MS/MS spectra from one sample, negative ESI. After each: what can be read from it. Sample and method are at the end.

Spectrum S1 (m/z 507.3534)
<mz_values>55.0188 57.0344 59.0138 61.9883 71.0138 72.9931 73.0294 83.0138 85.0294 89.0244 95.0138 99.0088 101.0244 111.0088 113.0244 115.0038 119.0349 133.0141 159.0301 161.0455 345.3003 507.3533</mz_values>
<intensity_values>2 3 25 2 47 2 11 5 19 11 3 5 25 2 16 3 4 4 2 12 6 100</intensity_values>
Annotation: C26H51O9-; most likely C26H52O9 as [M-H]-. No structure assigned. Collision energy 27.5.
Peak assignments: 507.3533 precursor | 161.0455 C6H9O5- | 159.0301 C6H7O5- | 133.0141 C4H5O5- | 119.0349 C4H7O4- | 115.0038 C4H3O4- | 113.0244 C5H5O3- | 111.0088 C5H3O3- | 101.0244 C4H5O3- | 99.0088 C4H3O3- | 95.0138 C5H3O2- | 89.0244 C3H5O3- | 85.0294 C4H5O2- | 83.0138 C4H3O2- | 73.0294 C3H5O2- | 72.9931 C2HO3- | 71.0138 C3H3O2- | 59.0138 C2H3O2- | 57.0344 C3H5O- | 55.0188 C3H3O-

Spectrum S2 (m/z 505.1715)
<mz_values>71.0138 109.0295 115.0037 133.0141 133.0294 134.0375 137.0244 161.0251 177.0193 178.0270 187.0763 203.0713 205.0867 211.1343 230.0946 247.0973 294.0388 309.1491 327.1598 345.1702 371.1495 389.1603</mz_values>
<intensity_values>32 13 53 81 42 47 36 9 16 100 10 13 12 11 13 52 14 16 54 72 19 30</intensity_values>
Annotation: C25H29O11-; most likely C25H30O11 as [M-H]-. No structure assigned. Collision energy 27.5.
Peak assignments: 294.0388 C13H10O8-• | 247.0973 C14H15O4- | 230.0946 C14H14O3-• | 211.1343 C12H19O3- | 205.0867 C12H13O3- | 203.0713 C12H11O3- | 187.0763 C12H11O2- | 178.0270 C9H6O4-• | 177.0193 C9H5O4- | 161.0251 C9H5O3- | 137.0244 C7H5O3- | 134.0375 C8H6O2-• | 133.0294 C8H5O2- | 133.0141 C4H5O5- | 115.0037 C4H3O4- | 109.0295 C6H5O2- | 71.0138 C3H3O2-

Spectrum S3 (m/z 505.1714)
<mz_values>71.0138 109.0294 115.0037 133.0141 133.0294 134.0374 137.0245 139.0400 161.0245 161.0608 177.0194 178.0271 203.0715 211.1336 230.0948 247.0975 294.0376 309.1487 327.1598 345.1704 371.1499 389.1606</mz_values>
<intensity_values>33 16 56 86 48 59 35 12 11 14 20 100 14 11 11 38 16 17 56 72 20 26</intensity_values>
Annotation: C25H29O11-; most likely C25H30O11 as [M-H]-. No structure assigned. Collision energy 27.5.
Peak assignments: 389.1606 C21H25O7- | 371.1499 C21H23O6- | 247.0975 C14H15O4- | 230.0948 C14H14O3-• | 203.0715 C12H11O3- | 178.0271 C9H6O4-• | 177.0194 C9H5O4- | 161.0608 C10H9O2- | 161.0245 C9H5O3- | 139.0400 C7H7O3- | 137.0245 C7H5O3- | 134.0374 C8H6O2-• | 133.0294 C8H5O2- | 133.0141 C4H5O5- | 115.0037 C4H3O4- | 109.0294 C6H5O2- | 71.0138 C3H3O2-

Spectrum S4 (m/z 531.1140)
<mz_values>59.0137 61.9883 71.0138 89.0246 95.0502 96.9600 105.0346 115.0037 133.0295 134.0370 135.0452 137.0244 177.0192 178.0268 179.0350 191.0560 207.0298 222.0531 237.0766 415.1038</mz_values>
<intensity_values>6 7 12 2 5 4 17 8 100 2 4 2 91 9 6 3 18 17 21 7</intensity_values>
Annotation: C25H23O13-; most likely C25H24O13 as [M-H]-. No structure assigned. Collision energy 27.5.
Peak assignments: 415.1038 C21H19O9- | 237.0766 C12H13O5- | 222.0531 C11H10O5-• | 207.0298 C10H7O5- | 179.0350 C9H7O4- | 177.0192 C9H5O4- | 135.0452 C8H7O2- | 133.0295 C8H5O2- | 115.0037 C4H3O4- | 105.0346 C7H5O- | 95.0502 C6H7O- | 71.0138 C3H3O2- | 59.0137 C2H3O2-

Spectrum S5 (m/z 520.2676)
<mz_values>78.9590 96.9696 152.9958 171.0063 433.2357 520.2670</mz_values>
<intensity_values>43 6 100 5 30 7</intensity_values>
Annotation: C24H43NO9P-; most likely C24H44NO9P as [M-H]-. No structure assigned. Collision energy 27.5.
Peak assignments: 520.2670 precursor | 171.0063 C3H8O6P- | 152.9958 C3H6O5P- | 96.9696 H2O4P- | 78.9590 O3P-

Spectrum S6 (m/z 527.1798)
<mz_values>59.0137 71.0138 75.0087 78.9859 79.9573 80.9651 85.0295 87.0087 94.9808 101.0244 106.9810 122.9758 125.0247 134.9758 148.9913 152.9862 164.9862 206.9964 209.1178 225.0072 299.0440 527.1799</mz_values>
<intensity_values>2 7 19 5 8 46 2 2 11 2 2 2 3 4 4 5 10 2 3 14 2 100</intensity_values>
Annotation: C21H35O13S-; most likely C21H36O13S as [M-H]-. No structure assigned. Collision energy 27.5.
Peak assignments: 527.1799 precursor | 225.0072 C6H9O7S- | 164.9862 C4H5O5S- | 152.9862 C3H5O5S- | 148.9913 C4H5O4S- | 134.9758 C3H3O4S- | 125.0247 C6H5O3- | 122.9758 C2H3O4S- | 106.9810 C2H3O3S- | 101.0244 C4H5O3- | 94.9808 CH3O3S- | 87.0087 C3H3O3- | 85.0295 C4H5O2- | 80.9651 HO3S- | 78.9859 CH3O2S- | 75.0087 C2H3O3- | 71.0138 C3H3O2- | 59.0137 C2H3O2-

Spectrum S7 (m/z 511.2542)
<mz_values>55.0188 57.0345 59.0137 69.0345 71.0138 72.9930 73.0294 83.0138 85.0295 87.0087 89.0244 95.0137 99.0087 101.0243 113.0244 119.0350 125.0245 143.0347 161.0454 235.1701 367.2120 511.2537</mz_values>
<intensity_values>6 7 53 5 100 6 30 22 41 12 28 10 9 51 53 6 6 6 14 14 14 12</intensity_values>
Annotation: C26H39O10-; most likely C26H40O10 as [M-H]-. No structure assigned. Collision energy 27.5.
Peak assignments: 511.2537 precursor | 235.1701 C15H23O2- | 161.0454 C6H9O5- | 143.0347 C6H7O4- | 125.0245 C6H5O3- | 119.0350 C4H7O4- | 113.0244 C5H5O3- | 101.0243 C4H5O3- | 99.0087 C4H3O3- | 95.0137 C5H3O2- | 89.0244 C3H5O3- | 87.0087 C3H3O3- | 85.0295 C4H5O2- | 83.0138 C4H3O2- | 73.0294 C3H5O2- | 72.9930 C2HO3- | 71.0138 C3H3O2- | 69.0345 C4H5O- | 59.0137 C2H3O2- | 57.0345 C3H5O- | 55.0188 C3H3O-

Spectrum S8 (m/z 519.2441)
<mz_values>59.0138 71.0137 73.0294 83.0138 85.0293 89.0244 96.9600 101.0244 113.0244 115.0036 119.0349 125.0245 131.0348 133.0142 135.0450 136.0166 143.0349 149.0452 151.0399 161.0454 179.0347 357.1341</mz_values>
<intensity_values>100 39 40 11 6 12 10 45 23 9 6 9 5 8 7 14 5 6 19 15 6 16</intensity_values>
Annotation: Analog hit: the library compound | CC1(C)C2CCC(COC3OC(COC4OCC(O)(CO)C4O)C(O)C(O)C3O)C1C2 | [M+HCOO]- | delta +26.0157 | +C2H2. 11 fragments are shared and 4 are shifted. Formula C23H38O10, [M+HCOO]-. The scaffold is a hypothesis. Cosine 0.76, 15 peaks. Collision energy 27.5.
Peak assignments: 161.0454 C6H9O5- | 151.0399 C8H7O3- | 125.0245 C6H5O3- | 113.0244 C5H5O3- | 101.0244 C4H5O3- | 89.0244 C3H5O3- | 85.0293 C4H5O2- | 83.0138 C4H3O2- | 73.0294 C3H5O2- | 71.0137 C3H3O2- | 59.0138 C2H3O2-

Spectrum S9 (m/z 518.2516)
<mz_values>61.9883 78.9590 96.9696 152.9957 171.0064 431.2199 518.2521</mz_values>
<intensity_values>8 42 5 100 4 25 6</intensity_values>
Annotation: Lipid LPS 18:3 (C24H42NO9P, [M-H]-); chains and positions are not fixed. Collision energy 27.5.
Peak assignments: 518.2521 precursor | 171.0064 C3H8O6P- | 152.9957 C3H6O5P- | 96.9696 H2O4P- | 78.9590 O3P-

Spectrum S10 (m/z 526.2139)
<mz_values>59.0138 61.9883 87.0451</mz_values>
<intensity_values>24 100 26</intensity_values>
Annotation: Level 4: C21H36NO14-. Collision energy 27.5.
Peak assignments: 87.0451 C4H7O2- | 59.0138 C2H3O2-

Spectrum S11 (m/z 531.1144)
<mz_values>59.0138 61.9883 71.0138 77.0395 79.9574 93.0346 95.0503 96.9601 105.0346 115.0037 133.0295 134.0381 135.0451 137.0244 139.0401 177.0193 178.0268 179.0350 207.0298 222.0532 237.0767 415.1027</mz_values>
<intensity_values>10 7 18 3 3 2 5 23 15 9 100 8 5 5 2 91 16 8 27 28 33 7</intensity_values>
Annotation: C25H23O13-; most likely C25H24O13 as [M-H]-. No structure assigned. Collision energy 27.5.
Peak assignments: 237.0767 C12H13O5- | 222.0532 C11H10O5-• | 207.0298 C10H7O5- | 179.0350 C9H7O4- | 178.0268 C9H6O4-• | 177.0193 C9H5O4- | 137.0244 C7H5O3- | 135.0451 C8H7O2- | 133.0295 C8H5O2- | 115.0037 C4H3O4- | 105.0346 C7H5O- | 95.0503 C6H7O- | 71.0138 C3H3O2- | 59.0138 C2H3O2-

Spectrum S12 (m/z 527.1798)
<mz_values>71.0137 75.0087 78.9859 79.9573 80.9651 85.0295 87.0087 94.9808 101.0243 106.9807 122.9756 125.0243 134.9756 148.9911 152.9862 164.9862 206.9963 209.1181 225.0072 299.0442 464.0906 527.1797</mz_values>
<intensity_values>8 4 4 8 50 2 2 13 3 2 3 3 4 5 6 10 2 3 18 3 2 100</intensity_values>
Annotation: C21H35O13S-; most likely C21H36O13S as [M-H]-. No structure assigned. Collision energy 27.5.
Peak assignments: 527.1797 precursor | 299.0442 C9H15O9S- | 225.0072 C6H9O7S- | 209.1181 C12H17O3- | 164.9862 C4H5O5S- | 152.9862 C3H5O5S- | 148.9911 C4H5O4S- | 134.9756 C3H3O4S- | 125.0243 C6H5O3- | 122.9756 C2H3O4S- | 101.0243 C4H5O3- | 94.9808 CH3O3S- | 87.0087 C3H3O3- | 85.0295 C4H5O2- | 80.9651 HO3S- | 78.9859 CH3O2S- | 75.0087 C2H3O3- | 71.0137 C3H3O2-

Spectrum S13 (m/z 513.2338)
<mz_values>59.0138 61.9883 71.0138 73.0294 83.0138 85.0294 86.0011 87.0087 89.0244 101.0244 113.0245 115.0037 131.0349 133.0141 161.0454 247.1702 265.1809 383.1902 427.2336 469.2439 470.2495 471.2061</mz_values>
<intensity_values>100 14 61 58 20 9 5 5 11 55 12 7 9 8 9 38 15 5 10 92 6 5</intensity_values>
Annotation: Composition C25H37O11-; not identified further. Collision energy 27.5.
Peak assignments: 427.2336 C22H35O8- (C3H2O3 lost) | 265.1809 C16H25O3- | 247.1702 C16H23O2- | 161.0454 C6H9O5- | 133.0141 C4H5O5- | 131.0349 C5H7O4- | 115.0037 C4H3O4- | 113.0245 C5H5O3- | 101.0244 C4H5O3- | 89.0244 C3H5O3- | 87.0087 C3H3O3- | 85.0294 C4H5O2- | 83.0138 C4H3O2- | 73.0294 C3H5O2- | 71.0138 C3H3O2- | 59.0138 C2H3O2-

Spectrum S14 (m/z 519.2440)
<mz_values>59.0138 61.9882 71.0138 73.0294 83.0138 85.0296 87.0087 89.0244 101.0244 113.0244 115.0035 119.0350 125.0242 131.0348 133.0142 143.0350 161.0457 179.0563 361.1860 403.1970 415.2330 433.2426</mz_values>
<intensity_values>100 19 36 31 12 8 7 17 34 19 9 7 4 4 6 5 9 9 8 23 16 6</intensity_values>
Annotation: Composition C24H39O12-; not identified further. Collision energy 27.5.
Peak assignments: 179.0563 C6H11O6- | 161.0457 C6H9O5- | 143.0350 C6H7O4- | 133.0142 C4H5O5- | 119.0350 C4H7O4- | 115.0035 C4H3O4- | 113.0244 C5H5O3- | 101.0244 C4H5O3- | 89.0244 C3H5O3- | 87.0087 C3H3O3- | 85.0296 C4H5O2- | 83.0138 C4H3O2- | 73.0294 C3H5O2- | 71.0138 C3H3O2- | 59.0138 C2H3O2-

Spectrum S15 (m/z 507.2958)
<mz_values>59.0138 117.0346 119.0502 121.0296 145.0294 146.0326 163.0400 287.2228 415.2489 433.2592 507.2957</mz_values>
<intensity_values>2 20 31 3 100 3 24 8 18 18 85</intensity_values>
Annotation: Composition C28H43O8-; not identified further. Collision energy 27.5.
Peak assignments: 507.2957 precursor | 415.2489 C25H35O5- (C3H8O3 lost) | 287.2228 C16H31O4- | 163.0400 C9H7O3- | 145.0294 C9H5O2- | 119.0502 C8H7O- | 117.0346 C8H5O-

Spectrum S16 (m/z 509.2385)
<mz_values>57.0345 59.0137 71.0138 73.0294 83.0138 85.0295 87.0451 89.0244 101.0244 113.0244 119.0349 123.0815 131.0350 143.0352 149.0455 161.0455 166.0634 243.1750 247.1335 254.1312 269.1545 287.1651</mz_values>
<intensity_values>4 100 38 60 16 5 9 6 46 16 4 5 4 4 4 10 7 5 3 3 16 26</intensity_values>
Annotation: C26H37O10-; most likely C26H38O10 as [M-H]-. No structure assigned. Collision energy 27.5.
Peak assignments: 269.1545 C18H21O2- | 161.0455 C6H9O5- | 149.0455 C5H9O5- | 143.0352 C6H7O4- | 131.0350 C5H7O4- | 123.0815 C8H11O- | 113.0244 C5H5O3- | 101.0244 C4H5O3- | 89.0244 C3H5O3- | 87.0451 C4H7O2- | 85.0295 C4H5O2- | 83.0138 C4H3O2- | 73.0294 C3H5O2- | 71.0138 C3H3O2- | 59.0137 C2H3O2-

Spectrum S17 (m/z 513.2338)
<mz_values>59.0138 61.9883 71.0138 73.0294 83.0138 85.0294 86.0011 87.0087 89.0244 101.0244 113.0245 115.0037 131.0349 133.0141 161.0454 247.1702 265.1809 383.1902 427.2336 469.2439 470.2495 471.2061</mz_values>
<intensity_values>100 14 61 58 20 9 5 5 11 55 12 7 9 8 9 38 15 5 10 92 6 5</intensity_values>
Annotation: Composition C25H37O11-; not identified further. Collision energy 27.5.
Peak assignments: 427.2336 C22H35O8- (C3H2O3 lost) | 265.1809 C16H25O3- | 247.1702 C16H23O2- | 161.0454 C6H9O5- | 133.0141 C4H5O5- | 131.0349 C5H7O4- | 115.0037 C4H3O4- | 113.0245 C5H5O3- | 101.0244 C4H5O3- | 89.0244 C3H5O3- | 87.0087 C3H3O3- | 85.0294 C4H5O2- | 83.0138 C4H3O2- | 73.0294 C3H5O2- | 71.0138 C3H3O2- | 59.0138 C2H3O2-

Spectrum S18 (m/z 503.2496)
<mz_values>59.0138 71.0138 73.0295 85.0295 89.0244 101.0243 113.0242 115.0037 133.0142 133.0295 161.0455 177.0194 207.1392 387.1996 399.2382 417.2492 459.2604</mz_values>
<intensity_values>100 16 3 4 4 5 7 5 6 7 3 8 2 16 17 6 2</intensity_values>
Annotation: C24H39O11-; most likely C24H40O11 as [M-H]-. No structure assigned. Class: Prenol lipids. Collision energy 27.5.
Peak assignments: 417.2492 C21H37O8- (C3H2O3 lost) | 177.0194 C9H5O4- | 133.0295 C8H5O2- | 133.0142 C4H5O5- | 115.0037 C4H3O4- | 113.0242 C5H5O3- | 101.0243 C4H5O3- | 89.0244 C3H5O3- | 85.0295 C4H5O2- | 71.0138 C3H3O2- | 59.0138 C2H3O2-

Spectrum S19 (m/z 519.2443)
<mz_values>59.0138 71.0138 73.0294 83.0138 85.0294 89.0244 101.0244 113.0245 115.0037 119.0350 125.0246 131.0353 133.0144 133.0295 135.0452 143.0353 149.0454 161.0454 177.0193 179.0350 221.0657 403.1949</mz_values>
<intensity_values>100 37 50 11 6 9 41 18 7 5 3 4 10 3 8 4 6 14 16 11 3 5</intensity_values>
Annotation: Composition C24H39O12-; not identified further. Collision energy 27.5.
Peak assignments: 179.0350 C9H7O4- | 177.0193 C9H5O4- | 161.0454 C6H9O5- | 149.0454 C5H9O5- | 135.0452 C8H7O2- | 133.0144 C4H5O5- | 131.0353 C5H7O4- | 119.0350 C4H7O4- | 115.0037 C4H3O4- | 113.0245 C5H5O3- | 101.0244 C4H5O3- | 89.0244 C3H5O3- | 85.0294 C4H5O2- | 83.0138 C4H3O2- | 73.0294 C3H5O2- | 71.0138 C3H3O2- | 59.0138 C2H3O2-

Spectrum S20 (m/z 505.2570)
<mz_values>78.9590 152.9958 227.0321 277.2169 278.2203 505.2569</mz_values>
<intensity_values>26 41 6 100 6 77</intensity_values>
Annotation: Lipid: LPG 18:3 (C24H43O9P, [M-H]-). Collision energy 27.5.
Peak assignments: 505.2569 precursor | 152.9958 C3H6O5P- | 78.9590 O3P-

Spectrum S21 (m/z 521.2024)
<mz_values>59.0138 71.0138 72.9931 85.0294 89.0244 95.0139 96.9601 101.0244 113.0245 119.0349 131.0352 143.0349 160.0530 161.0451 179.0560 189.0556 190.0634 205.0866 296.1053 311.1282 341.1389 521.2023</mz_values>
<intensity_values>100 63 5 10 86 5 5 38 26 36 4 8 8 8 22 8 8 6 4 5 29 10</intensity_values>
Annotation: Composition C26H33O11-; not identified further. Class: Lignan glycosides. Collision energy 27.5.
Peak assignments: 521.2023 precursor | 205.0866 C12H13O3- | 189.0556 C11H9O3- | 179.0560 C6H11O6- | 161.0451 C6H9O5- | 143.0349 C6H7O4- | 131.0352 C5H7O4- | 119.0349 C4H7O4- | 113.0245 C5H5O3- | 101.0244 C4H5O3- | 95.0139 C5H3O2- | 89.0244 C3H5O3- | 85.0294 C4H5O2- | 72.9931 C2HO3- | 71.0138 C3H3O2- | 59.0138 C2H3O2-

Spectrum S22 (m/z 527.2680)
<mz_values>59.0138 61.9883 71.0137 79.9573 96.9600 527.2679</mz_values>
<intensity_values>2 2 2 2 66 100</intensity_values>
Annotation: C27H43O8S-; most likely C27H44O8S as [M-H]-. No structure assigned. Collision energy 27.5.
Peak assignments: 527.2679 precursor | 96.9600 HO4S-
Chance of each structure for C27H44O8S [M-H]-: CC(C)CC(=O)CC(C)(O)C1CCC2C3(O)CC(O)C4CC(OS(=O)(=O)O)CCC4(C)C3=CCC12C (4%) | CC(CO)CCC1(O)OC2CC3C4CC=C5CC(O)CC(OS(=O)(=O)O)C5(C)C4CCC3(C)C2C1C (in silico) (3%) | CC1CCC2(OC1)OC1CC3C4CCC5CC(O)C(O)C(OS(=O)(=O)O)C5(C)C4CCC3(C)C1C2C (in silico) (3%) | something else (90%)

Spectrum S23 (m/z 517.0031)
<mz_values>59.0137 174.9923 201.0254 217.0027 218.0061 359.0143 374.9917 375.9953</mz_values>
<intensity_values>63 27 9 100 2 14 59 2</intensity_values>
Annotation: No confident match or formula. Collision energy 27.5.

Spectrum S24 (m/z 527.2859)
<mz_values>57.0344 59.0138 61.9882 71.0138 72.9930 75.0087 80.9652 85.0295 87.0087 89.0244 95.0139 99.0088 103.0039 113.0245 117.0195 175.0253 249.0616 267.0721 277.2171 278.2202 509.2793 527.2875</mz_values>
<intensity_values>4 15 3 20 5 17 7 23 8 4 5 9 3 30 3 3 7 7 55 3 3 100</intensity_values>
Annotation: C27H43O10-; most likely C27H44O10 as [M-H]-. No structure assigned. Collision energy 27.5.
Peak assignments: 527.2875 precursor | 277.2171 C18H29O2- | 267.0721 C9H15O9- | 249.0616 C9H13O8- | 175.0253 C6H7O6- | 117.0195 C4H5O4- | 113.0245 C5H5O3- | 103.0039 C3H3O4- | 99.0088 C4H3O3- | 95.0139 C5H3O2- | 89.0244 C3H5O3- | 87.0087 C3H3O3- | 85.0295 C4H5O2- | 75.0087 C2H3O3- | 72.9930 C2HO3- | 71.0138 C3H3O2- | 59.0138 C2H3O2- | 57.0344 C3H5O-
Chance of each structure for C27H44O10 [M-H]-: CCC=CCC=CCC=CCCCCCCCC(=O)OCC(O)COC1OC(C(=O)O)C(O)C(O)C1O (in silico) (15%) | CCC=CCC=CCC=CCCCCCCCC(=O)OCC(CO)OC1OC(C(=O)O)C(O)C(O)C1O (in silico) (3%) | something else (82%)

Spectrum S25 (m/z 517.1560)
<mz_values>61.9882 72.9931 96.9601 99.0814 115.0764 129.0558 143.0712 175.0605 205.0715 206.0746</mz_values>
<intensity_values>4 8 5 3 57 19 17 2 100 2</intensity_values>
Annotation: Composition C22H29O14-; not identified further. Class: Organooxygen compounds. Collision energy 27.5.
Peak assignments: 205.0715 C8H13O6- | 143.0712 C7H11O3- | 129.0558 C6H9O3- | 115.0764 C6H11O2- | 72.9931 C2HO3-

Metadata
Species named by the depositors: Solanum nigrum
Mass spectrometer: Q Exactive
Dataset: Reference metabolome of Solanum nigrum, several tissues, redundant spectra removed
